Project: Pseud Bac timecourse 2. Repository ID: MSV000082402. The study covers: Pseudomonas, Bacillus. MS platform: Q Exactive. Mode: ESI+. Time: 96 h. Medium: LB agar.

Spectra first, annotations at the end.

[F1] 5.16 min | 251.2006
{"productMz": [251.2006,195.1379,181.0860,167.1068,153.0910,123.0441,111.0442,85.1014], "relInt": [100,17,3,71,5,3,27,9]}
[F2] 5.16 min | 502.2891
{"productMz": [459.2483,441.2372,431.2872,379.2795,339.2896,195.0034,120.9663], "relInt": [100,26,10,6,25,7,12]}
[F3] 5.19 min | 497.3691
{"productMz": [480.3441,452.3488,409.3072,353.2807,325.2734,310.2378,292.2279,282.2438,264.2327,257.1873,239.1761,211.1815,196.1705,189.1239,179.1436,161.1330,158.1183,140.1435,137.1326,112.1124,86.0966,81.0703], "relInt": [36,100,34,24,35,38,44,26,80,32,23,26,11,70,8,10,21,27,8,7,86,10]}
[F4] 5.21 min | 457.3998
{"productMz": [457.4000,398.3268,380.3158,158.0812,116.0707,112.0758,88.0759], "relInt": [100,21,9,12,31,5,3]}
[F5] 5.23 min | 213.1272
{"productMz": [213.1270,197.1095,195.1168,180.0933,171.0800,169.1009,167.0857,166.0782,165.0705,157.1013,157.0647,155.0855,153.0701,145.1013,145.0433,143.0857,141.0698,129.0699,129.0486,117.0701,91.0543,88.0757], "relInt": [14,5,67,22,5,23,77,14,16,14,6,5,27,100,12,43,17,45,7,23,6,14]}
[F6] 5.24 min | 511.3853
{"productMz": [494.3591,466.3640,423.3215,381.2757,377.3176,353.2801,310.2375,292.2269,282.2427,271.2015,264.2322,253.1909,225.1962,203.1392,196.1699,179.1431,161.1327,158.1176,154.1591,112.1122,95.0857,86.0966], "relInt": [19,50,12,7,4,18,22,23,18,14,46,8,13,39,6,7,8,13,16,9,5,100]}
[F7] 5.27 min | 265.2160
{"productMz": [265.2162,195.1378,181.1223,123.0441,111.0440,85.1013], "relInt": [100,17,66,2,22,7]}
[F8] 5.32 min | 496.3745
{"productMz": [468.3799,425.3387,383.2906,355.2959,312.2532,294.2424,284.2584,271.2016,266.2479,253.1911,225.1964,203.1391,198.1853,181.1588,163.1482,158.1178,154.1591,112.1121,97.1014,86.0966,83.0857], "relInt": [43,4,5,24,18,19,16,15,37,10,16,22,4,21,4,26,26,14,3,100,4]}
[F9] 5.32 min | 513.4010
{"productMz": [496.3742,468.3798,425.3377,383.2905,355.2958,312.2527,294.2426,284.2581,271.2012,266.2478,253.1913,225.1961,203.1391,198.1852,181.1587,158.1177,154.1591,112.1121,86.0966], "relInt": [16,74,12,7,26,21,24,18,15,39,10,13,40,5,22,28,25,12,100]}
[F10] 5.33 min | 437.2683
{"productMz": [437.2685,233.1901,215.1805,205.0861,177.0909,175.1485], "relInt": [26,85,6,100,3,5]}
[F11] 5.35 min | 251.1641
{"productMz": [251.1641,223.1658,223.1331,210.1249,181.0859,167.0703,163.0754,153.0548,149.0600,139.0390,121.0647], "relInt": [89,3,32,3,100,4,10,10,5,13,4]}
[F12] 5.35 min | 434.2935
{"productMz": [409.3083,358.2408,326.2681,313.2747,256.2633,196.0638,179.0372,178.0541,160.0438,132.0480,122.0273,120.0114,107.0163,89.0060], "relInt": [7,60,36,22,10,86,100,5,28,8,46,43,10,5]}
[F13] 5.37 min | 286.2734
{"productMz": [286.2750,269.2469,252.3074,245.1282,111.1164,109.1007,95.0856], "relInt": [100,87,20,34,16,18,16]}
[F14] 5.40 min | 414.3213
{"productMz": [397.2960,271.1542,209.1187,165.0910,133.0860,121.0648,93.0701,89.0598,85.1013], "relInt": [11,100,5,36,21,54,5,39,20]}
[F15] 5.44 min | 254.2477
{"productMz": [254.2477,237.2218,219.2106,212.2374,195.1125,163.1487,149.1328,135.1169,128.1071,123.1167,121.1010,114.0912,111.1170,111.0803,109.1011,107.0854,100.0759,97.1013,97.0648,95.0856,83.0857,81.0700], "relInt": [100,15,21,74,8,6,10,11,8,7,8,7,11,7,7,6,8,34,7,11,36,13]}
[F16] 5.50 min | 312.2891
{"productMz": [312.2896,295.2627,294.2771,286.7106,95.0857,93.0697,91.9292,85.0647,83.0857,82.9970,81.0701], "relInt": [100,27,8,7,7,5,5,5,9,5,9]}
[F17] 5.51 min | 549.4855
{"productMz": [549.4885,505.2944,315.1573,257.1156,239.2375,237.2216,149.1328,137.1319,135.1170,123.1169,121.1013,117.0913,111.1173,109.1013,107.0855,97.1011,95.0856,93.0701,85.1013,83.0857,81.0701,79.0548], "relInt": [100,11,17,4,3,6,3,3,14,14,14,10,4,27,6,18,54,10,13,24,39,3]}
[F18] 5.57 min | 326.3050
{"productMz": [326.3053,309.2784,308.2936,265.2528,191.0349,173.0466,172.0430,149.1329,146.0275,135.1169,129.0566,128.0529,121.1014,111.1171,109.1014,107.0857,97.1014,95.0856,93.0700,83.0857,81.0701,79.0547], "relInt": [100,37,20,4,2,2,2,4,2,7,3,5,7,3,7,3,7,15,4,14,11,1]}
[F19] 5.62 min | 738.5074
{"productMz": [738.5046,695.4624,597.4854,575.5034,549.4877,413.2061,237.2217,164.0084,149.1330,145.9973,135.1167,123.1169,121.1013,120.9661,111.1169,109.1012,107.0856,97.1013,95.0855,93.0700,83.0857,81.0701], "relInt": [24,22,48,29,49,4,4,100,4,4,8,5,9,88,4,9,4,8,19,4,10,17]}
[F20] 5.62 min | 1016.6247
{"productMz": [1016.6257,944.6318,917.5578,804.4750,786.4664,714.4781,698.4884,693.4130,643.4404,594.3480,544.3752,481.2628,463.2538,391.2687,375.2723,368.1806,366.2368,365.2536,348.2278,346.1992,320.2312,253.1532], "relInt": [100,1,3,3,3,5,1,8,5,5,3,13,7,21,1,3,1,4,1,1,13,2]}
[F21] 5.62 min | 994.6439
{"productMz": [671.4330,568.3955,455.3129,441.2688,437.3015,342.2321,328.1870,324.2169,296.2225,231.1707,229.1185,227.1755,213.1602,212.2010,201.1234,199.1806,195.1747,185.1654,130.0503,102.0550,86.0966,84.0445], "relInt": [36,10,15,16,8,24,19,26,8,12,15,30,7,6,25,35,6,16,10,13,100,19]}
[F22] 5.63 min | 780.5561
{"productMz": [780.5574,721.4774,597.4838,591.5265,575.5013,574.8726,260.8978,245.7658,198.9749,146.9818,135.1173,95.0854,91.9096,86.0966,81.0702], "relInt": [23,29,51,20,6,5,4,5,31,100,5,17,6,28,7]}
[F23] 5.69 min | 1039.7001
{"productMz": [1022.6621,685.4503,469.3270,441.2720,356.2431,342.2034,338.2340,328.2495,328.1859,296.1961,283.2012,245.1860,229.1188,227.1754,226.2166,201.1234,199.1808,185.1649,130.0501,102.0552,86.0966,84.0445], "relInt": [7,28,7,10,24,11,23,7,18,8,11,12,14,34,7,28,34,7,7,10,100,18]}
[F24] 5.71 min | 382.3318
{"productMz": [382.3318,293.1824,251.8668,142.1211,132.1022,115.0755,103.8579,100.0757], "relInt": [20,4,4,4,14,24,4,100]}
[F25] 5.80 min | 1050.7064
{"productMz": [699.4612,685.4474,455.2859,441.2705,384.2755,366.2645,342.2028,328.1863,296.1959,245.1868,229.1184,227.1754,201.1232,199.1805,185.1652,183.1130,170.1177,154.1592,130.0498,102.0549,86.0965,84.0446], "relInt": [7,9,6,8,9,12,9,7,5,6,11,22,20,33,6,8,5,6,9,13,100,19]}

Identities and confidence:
F1 (251.2006): Ion formula C16H27O2+; adduct and structure open.
Assigned peaks: 251.2006 precursor | 195.1379 C12H19O2+ | 167.1068 C10H15O2+ | 153.0910 C9H13O2+ | 123.0441 C7H7O2+ | 111.0442 C6H7O2+ | 85.1014 C6H13+
F2 (502.2891): Lipid LPE 18:1 (C23H46NO7P, [M+Na]+), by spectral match. The chain is known only by its carbons and double bonds.
Assigned peaks: 459.2483 C21H41NaO7P+ | 441.2372 C21H39NaO6P+ | 339.2896 C21H39O3+ | 195.0034 C3H9NaO6P+
F3 (497.3691): C26H49N4O5+; most likely C26H45N3O5 as [M+NH4]+. No structure assigned.
Assigned peaks: 480.3441 C26H46N3O5+ | 452.3488 C25H46N3O4+ | 409.3072 C23H41N2O4+ | 353.2807 C20H37N2O3+ | 325.2734 C20H37O3+ | 310.2378 C18H32NO3+ | 292.2279 C18H30NO2+ | 282.2438 C17H32NO2+ | 264.2327 C17H30NO+ | 239.1761 C13H23N2O2+ | 211.1815 C12H23N2O+ | 196.1705 C12H22NO+ | 189.1239 C8H17N2O3+ | 179.1436 C12H19O+ | 161.1330 C12H17+ | 158.1183 C8H16NO2+ | 140.1435 C9H18N+ | 137.1326 C10H17+ | 112.1124 C7H14N+ | 86.0966 C5H12N+ | 81.0703 C6H9+
F4 (457.3998): Ion formula C26H53N2O4+; adduct and structure open.
Assigned peaks: 457.4000 precursor | 398.3268 C23H44NO4+ | 380.3158 C23H42NO3+ | 158.0812 C7H12NO3+ | 116.0707 C5H10NO2+ | 112.0758 C6H10NO+ | 88.0759 C4H10NO+
F5 (213.1272): Ion formula C15H17O+; adduct and structure open.
Assigned peaks: 213.1270 precursor | 195.1168 C15H15+ | 180.0933 C14H12+• | 171.0800 C12H11O+ | 169.1009 C13H13+ | 167.0857 C13H11+ | 166.0782 C13H10+• | 165.0705 C13H9+ | 157.1013 C12H13+ | 157.0647 C11H9O+ | 155.0855 C12H11+ | 153.0701 C12H9+ | 145.1013 C11H13+ | 143.0857 C11H11+ | 141.0698 C11H9+ | 129.0699 C10H9+ | 117.0701 C9H9+ | 91.0543 C7H7+
F6 (511.3853): Ion formula C27H51N4O5+; adduct and structure open.
Assigned peaks: 494.3591 C27H48N3O5+ | 466.3640 C26H48N3O4+ | 423.3215 C24H43N2O4+ | 381.2757 C21H37N2O4+ | 377.3176 C23H41N2O2+ | 353.2801 C20H37N2O3+ | 310.2375 C18H32NO3+ | 292.2269 C18H30NO2+ | 282.2427 C17H32NO2+ | 271.2015 C14H27N2O3+ | 264.2322 C17H30NO+ | 253.1909 C14H25N2O2+ | 225.1962 C13H25N2O+ | 203.1392 C9H19N2O3+ | 196.1699 C12H22NO+ | 179.1431 C12H19O+ | 161.1327 C12H17+ | 158.1176 C8H16NO2+ | 154.1591 C10H20N+ | 112.1122 C7H14N+ | 95.0857 C7H11+ | 86.0966 C5H12N+
F7 (265.2160): Ion formula C17H29O2+; adduct and structure open. Likely class: Phenols.
Assigned peaks: 265.2162 precursor | 195.1378 C12H19O2+ | 181.1223 C11H17O2+ | 111.0440 C6H7O2+ | 85.1013 C6H13+
F8 (496.3745): C27H50N3O5+; most likely C27H49N3O5 as [M+H]+. No structure assigned.
Possible structures for C27H49N3O5 [M+H]+ (probability): CCCCCCCCCC1CC(=O)NC(CC(C)C)C(=O)NC(CC(C)C)C(=O)NC(C)C(=O)O1 (in silico), p=14% | CCCCCCCCCC1CC(=O)NC(CC(C)C)C(=O)NC(C)C(=O)NC(CC(C)C)C(=O)O1 (in silico), p=3% | something else, p=83%
Assigned peaks: 468.3799 C26H50N3O4+ | 383.2906 C21H39N2O4+ | 355.2959 C20H39N2O3+ | 312.2532 C18H34NO3+ | 294.2424 C18H32NO2+ | 284.2584 C17H34NO2+ | 271.2016 C14H27N2O3+ | 266.2479 C17H32NO+ | 253.1911 C14H25N2O2+ | 225.1964 C13H25N2O+ | 203.1391 C9H19N2O3+ | 198.1853 C12H24NO+ | 181.1588 C12H21O+ | 158.1178 C8H16NO2+ | 154.1591 C10H20N+ | 112.1121 C7H14N+ | 86.0966 C5H12N+
F9 (513.4010): C27H53N4O5+; most likely C27H49N3O5 as [M+NH4]+. No structure assigned.
Assigned peaks: 496.3742 C27H50N3O5+ | 468.3798 C26H50N3O4+ | 425.3377 C24H45N2O4+ | 383.2905 C21H39N2O4+ | 355.2958 C20H39N2O3+ | 312.2527 C18H34NO3+ | 294.2426 C18H32NO2+ | 284.2581 C17H34NO2+ | 271.2012 C14H27N2O3+ | 266.2478 C17H32NO+ | 253.1913 C14H25N2O2+ | 225.1961 C13H25N2O+ | 203.1391 C9H19N2O3+ | 198.1852 C12H24NO+ | 181.1587 C12H21O+ | 158.1177 C8H16NO2+ | 154.1591 C10H20N+ | 112.1121 C7H14N+ | 86.0966 C5H12N+
F10 (437.2683): Ion formula C28H37O4+; adduct and structure open.
Assigned peaks: 437.2685 precursor | 233.1901 C16H25O+ | 215.1805 C16H23+ | 205.0861 C12H13O3+ | 175.1485 C13H19+
F11 (251.1641): Ion formula C15H23O3+; adduct and structure open.
Assigned peaks: 251.1641 precursor | 223.1331 C13H19O3+ | 181.0859 C10H13O3+ | 167.0703 C9H11O3+ | 163.0754 C10H11O2+ | 153.0548 C8H9O3+ | 149.0600 C9H9O2+ | 139.0390 C7H7O3+
F12 (434.2935): C22H44NO5S+; most likely C22H43NO5S as [M+H]+. No structure assigned. Likely class: Carboxylic acids and derivatives.
Possible structures for C22H43NO5S [M+H]+ (probability): CCCCCCCCCCCCCCCC(=O)NC(CSCC(O)CO)C(=O)O, p=50% | CCCCCCCCCCCCCCCC(=O)NC(CSC(CO)CO)C(=O)O, p=9% | something else, p=41%
Assigned peaks: 358.2408 C19H36NO3S+ | 326.2681 C19H36NO3+ | 313.2747 C19H37O3+ | 256.2633 C16H34NO+ | 196.0638 C6H14NO4S+ | 179.0372 C6H11O4S+ | 178.0541 C6H12NO3S+ | 132.0480 C5H10NOS+ | 122.0273 C3H8NO2S+ | 120.0114 C3H6NO2S+ | 107.0163 C3H7O2S+ | 89.0060 C3H5OS+
F13 (286.2734): Ion formula C17H36NO2+; adduct and structure open.
Assigned peaks: 286.2750 precursor | 269.2469 C17H33O2+ | 111.1164 C8H15+ | 109.1007 C8H13+ | 95.0856 C7H11+
F14 (414.3213): Ion formula C23H44NO5+; adduct and structure open.
Assigned peaks: 397.2960 C23H41O5+ | 271.1542 C14H23O5+ | 165.0910 C10H13O2+ | 121.0648 C8H9O+ | 93.0701 C7H9+ | 85.1013 C6H13+
F15 (254.2477): Ion formula C16H32NO+; adduct and structure open.
Assigned peaks: 254.2477 precursor | 237.2218 C16H29O+ | 219.2106 C16H27+ | 212.2374 C14H30N+ | 135.1169 C10H15+ | 128.1071 C7H14NO+ | 123.1167 C9H15+ | 121.1010 C9H13+ | 114.0912 C6H12NO+ | 111.1170 C8H15+ | 111.0803 C7H11O+ | 109.1011 C8H13+ | 107.0854 C8H11+ | 100.0759 C5H10NO+ | 97.1013 C7H13+ | 97.0648 C6H9O+ | 95.0856 C7H11+ | 83.0857 C6H11+ | 81.0700 C6H9+
F16 (312.2891): Ion formula C19H38NO2+; adduct and structure open.
Assigned peaks: 312.2896 precursor | 295.2627 C19H35O2+ | 95.0857 C7H11+ | 93.0697 C7H9+ | 85.0647 C5H9O+ | 83.0857 C6H11+ | 81.0701 C6H9+
F17 (549.4855): C35H65O4+; most likely C35H66O5 as [M+H-H2O]+. No structure assigned. Likely class: Glycerolipids.
Assigned peaks: 549.4885 precursor | 239.2375 C16H31O+ | 237.2216 C16H29O+ | 149.1328 C11H17+ | 137.1319 C10H17+ | 135.1170 C10H15+ | 123.1169 C9H15+ | 121.1013 C9H13+ | 117.0913 C6H13O2+ | 111.1173 C8H15+ | 109.1013 C8H13+ | 107.0855 C8H11+ | 97.1011 C7H13+ | 95.0856 C7H11+ | 93.0701 C7H9+ | 85.1013 C6H13+ | 83.0857 C6H11+ | 81.0701 C6H9+ | 79.0548 C6H7+
F18 (326.3050): Ion formula C20H40NO2+; adduct and structure open.
Assigned peaks: 326.3053 precursor | 309.2784 C20H37O2+ | 265.2528 C18H33O+ | 149.1329 C11H17+ | 135.1169 C10H15+ | 121.1014 C9H13+ | 111.1171 C8H15+ | 109.1014 C8H13+ | 107.0857 C8H11+ | 97.1014 C7H13+ | 95.0856 C7H11+ | 93.0700 C7H9+ | 83.0857 C6H11+ | 81.0701 C6H9+
F19 (738.5074): C39H74NNaO8P+; most likely C39H74NO8P as [M+Na]+. No structure assigned.
Assigned peaks: 738.5046 precursor | 695.4624 C37H69NaO8P+ | 597.4854 C37H66NaO4+ | 237.2217 C16H29O+ | 164.0084 C2H8NNaO4P+ | 135.1167 C10H15+ | 123.1169 C9H15+ | 121.1013 C9H13+ | 109.1012 C8H13+ | 97.1013 C7H13+ | 95.0855 C7H11+ | 93.0700 C7H9+ | 83.0857 C6H11+ | 81.0701 C6H9+
F20 (1016.6247): C50H87N7NaO13+; most likely C50H87N7O13 as [M+Na]+. No structure assigned.
Possible structures for C50H87N7O13 [M+Na]+ (probability): CC(C)CCCCCCCC1CC(=O)NC(CCC(=O)O)C(=O)NC(CC(C)C)C(=O)NC(CC(C)C)C(=O)NC(C(C)C)C(=O)NC(CC(=O)O)C(=O)NC(CC(C)C)C(=O)NC(C(C)C)C(=O)O1, p=43% | CCC(C)CCCCCCC1CC(=O)NC(CCC(=O)O)C(=O)NC(CC(C)C)C(=O)NC(CC(C)C)C(=O)NC(C(C)C)C(=O)NC(CC(=O)O)C(=O)NC(CC(C)C)C(=O)NC(C(C)C)C(=O)O1, p=6% | something else, p=51%
Assigned peaks: 1016.6257 precursor | 786.4664 C41H64N5O10+ | 693.4130 C31H62N2NaO13+ | 348.2278 C19H30N3O3+ | 320.2312 C16H31N3NaO2+
F21 (994.6439): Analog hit: Surfactin A | CC(C)CCCCCCCC1CC(=O)NC(CCC(=O)O)C(=O)NC(CC(C)C)C(=O)NC(CC(C)C)C(=O)NC(C(C)C)C(=O)NC(CC(=O)O)C(=O)NC(CC(C)C)C(=O)NC(CC(C)C)C(=O)O1 | [M+H]+ | delta -14.0157 | -CH2. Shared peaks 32, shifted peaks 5. Ion C50H88N7O13+, neutral C50H87N7O13. Suggests one CH2 fewer (demethylated form or lower homolog).
Assigned peaks: 324.2169 C18H30NO4+ | 296.2225 C17H30NO3+ | 231.1707 C11H23N2O3+ | 229.1185 C10H17N2O4+ | 227.1755 C12H23N2O2+ | 213.1602 C11H21N2O2+ | 212.2010 C13H26NO+ | 201.1234 C9H17N2O3+ | 199.1806 C11H23N2O+ | 195.1747 C13H23O+ | 185.1654 C10H21N2O+ | 130.0503 C5H8NO3+ | 102.0550 C4H8NO2+ | 86.0966 C5H12N+ | 84.0445 C4H6NO+
F22 (780.5561): C42H80NNaO8P+; most likely C42H80NO8P as [M+Na]+. No structure assigned.
Assigned peaks: 780.5574 precursor | 721.4774 C39H71NaO8P+ | 146.9818 C2H5NaO4P+ | 135.1173 C10H15+ | 95.0854 C7H11+ | 86.0966 C5H12N+ | 81.0702 C6H9+
F23 (1039.7001): [M+NH4]+ of C52H91N7O13: Surfactin B, CC(C)CCCCCCCCC1CC(=O)NC(CCC(=O)O)C(=O)NC(CC(C)C)C(=O)NC(CC(C)C)C(=O)NC(C(C)C)C(=O)NC(CC(=O)O)C(=O)NC(CC(C)C)C(=O)NC(CC(C)C)C(=O)O1, or an isomer much like it.
Possible structures for C52H91N7O13 [M+NH4]+ (probability): Surfactin B, CC(C)CCCCCCCCC1CC(=O)NC(CCC(=O)O)C(=O)NC(CC(C)C)C(=O)NC(CC(C)C)C(=O)NC(C(C)C)C(=O)NC(CC(=O)O)C(=O)NC(CC(C)C)C(=O)NC(CC(C)C)C(=O)O1, p=17% | Surfactin, CCCCCCCCCCCC1CC(=O)NC(CCC(=O)O)C(=O)NC(CC(C)C)C(=O)NC(CC(C)C)C(=O)NC(C(C)C)C(=O)NC(CC(=O)O)C(=O)NC(CC(C)C)C(=O)NC(CC(C)C)C(=O)O1, p=9% | CCC(C)C1NC(=O)C(CC(C)C)NC(=O)C(CC(=O)O)NC(=O)C(C(C)C)NC(=O)C(CC(C)C)NC(=O)C(CC(C)C)NC(=O)C(CCC(=O)O)NC(=O)CC(CCCCCCCCC(C)C)OC1=O, p=6% | CCC(C)CCCCCCCC1CC(=O)NC(CCC(=O)O)C(=O)NC(CC(C)C)C(=O)NC(CC(C)C)C(=O)NC(C(C)C)C(=O)NC(CC(=O)O)C(=O)NC(CC(C)C)C(=O)NC(CC(C)C)C(=O)O1, p=4% | something else, p=64%
Assigned peaks: 356.2431 C19H34NO5+ | 328.1859 C15H26N3O5+ | 296.1961 C15H26N3O3+ | 283.2012 C15H27N2O3+ | 245.1860 C12H25N2O3+ | 227.1754 C12H23N2O2+ | 226.2166 C14H28NO+ | 201.1234 C9H17N2O3+ | 199.1808 C11H23N2O+ | 185.1649 C10H21N2O+ | 130.0501 C5H8NO3+ | 102.0552 C4H8NO2+ | 86.0966 C5H12N+ | 84.0445 C4H6NO+
F24 (382.3318): Ion formula C23H44NO3+; adduct and structure open.
Assigned peaks: 382.3318 precursor | 132.1022 C6H14NO2+ | 115.0755 C6H11O2+ | 100.0757 C5H10NO+
F25 (1050.7064): C54H96N7O13+; most likely C54H95N7O13 as [M+H]+. No structure assigned. Likely class: Peptidomimetics.
Possible structures for C54H95N7O13 [M+H]+ (probability): CC(C)CCCCCCCCCC1CC(=O)NC(CCC(=O)O)C(=O)NC(CC(C)C)C(=O)NC(CC(C)C)C(=O)NC(CC(C)C)C(=O)NC(CC(=O)O)C(=O)NC(CC(C)C)C(=O)NC(CC(C)C)C(=O)O1 (in silico), p=19% | [Ile4,7]Surfactin, CCCCCCCCCCCCC1CC(=O)NC(CCC(=O)O)C(=O)NC(CC(C)C)C(=O)NC(CC(C)C)C(=O)NC(C(C)CC)C(=O)NC(CC(=O)O)C(=O)NC(CC(C)C)C(=O)NC(C(C)CC)C(=O)O1, p=3% | something else, p=78%
Assigned peaks: 699.4612 C33H67N2O13+ | 328.1863 C15H26N3O5+ | 245.1868 C12H25N2O3+ | 229.1184 C10H17N2O4+ | 227.1754 C12H23N2O2+ | 201.1232 C9H17N2O3+ | 199.1805 C11H23N2O+ | 185.1652 C10H21N2O+ | 183.1130 C9H15N2O2+ | 170.1177 C9H16NO2+ | 154.1592 C10H20N+ | 130.0498 C5H8NO3+ | 102.0549 C4H8NO2+ | 86.0965 C5H12N+ | 84.0446 C4H6NO+
